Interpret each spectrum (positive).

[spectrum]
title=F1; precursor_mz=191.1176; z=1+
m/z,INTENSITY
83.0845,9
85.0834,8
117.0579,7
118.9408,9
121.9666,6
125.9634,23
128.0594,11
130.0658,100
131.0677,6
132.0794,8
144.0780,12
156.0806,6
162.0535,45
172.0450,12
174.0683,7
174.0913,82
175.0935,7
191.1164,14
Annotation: Likely formula C11H14N2O ([M+H]+, ion C11H15N2O+). Likely class: Indoles and derivatives. Elutes at 1.9 min.
Assigned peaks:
  83.0845 = C6H11+
  130.0658 = C9H8N+ (C2H7NO lost)
  156.0806 = C11H10N+ (H2O + NH3 lost)
  174.0913 = C11H12NO+ (NH3 lost)
  191.1164 = C11H15N2O+ (precursor)
Ranked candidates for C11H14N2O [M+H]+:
  Tryptophanol, NC(CO)Cc1c[nH]c2ccccc12 (0.12)
  Cc1cc(O)c2c(CCN)c[nH]c2c1 (in silico) (0.04)
  none of these (0.84)

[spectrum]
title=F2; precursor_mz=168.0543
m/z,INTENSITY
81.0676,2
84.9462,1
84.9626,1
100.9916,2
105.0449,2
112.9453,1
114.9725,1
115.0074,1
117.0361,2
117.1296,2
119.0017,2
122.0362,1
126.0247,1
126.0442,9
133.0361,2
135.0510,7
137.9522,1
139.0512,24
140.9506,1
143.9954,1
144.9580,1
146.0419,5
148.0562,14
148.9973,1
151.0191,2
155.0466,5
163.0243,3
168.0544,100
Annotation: Unassigned. Elutes at 2.2 min.

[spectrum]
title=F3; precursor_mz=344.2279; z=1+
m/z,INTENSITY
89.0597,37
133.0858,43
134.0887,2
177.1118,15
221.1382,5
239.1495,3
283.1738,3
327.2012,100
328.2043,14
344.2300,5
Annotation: heptaethylene glycol, OCCOCCOCCOCCOCCOCCOCCO; C14H30O8, [M+NH4]+. No standard was run. Likely class: Organooxygen compounds. Elutes at 2.3 min.
Assigned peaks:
  89.0597 = C4H9O2+ (*CCOCCO)
  133.0858 = C6H13O3+ (*CCOCCOCCO)
  177.1118 = C8H17O4+ (*CCOCCOCCOCCO)
  327.2012 = C14H31O8+ (NH3 lost)
  344.2300 = C14H34NO8+ (precursor)
Ranked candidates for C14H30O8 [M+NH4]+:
  heptaethylene glycol, OCCOCCOCCOCCOCCOCCOCCO (0.97)
  none of these (0.03)

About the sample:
Source: Homo sapiens
MS platform: maXis
Study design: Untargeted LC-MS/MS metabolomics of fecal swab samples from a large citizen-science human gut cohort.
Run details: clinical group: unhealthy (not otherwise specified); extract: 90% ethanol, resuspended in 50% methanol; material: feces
Title: AmericanGut3K dataset
Accession: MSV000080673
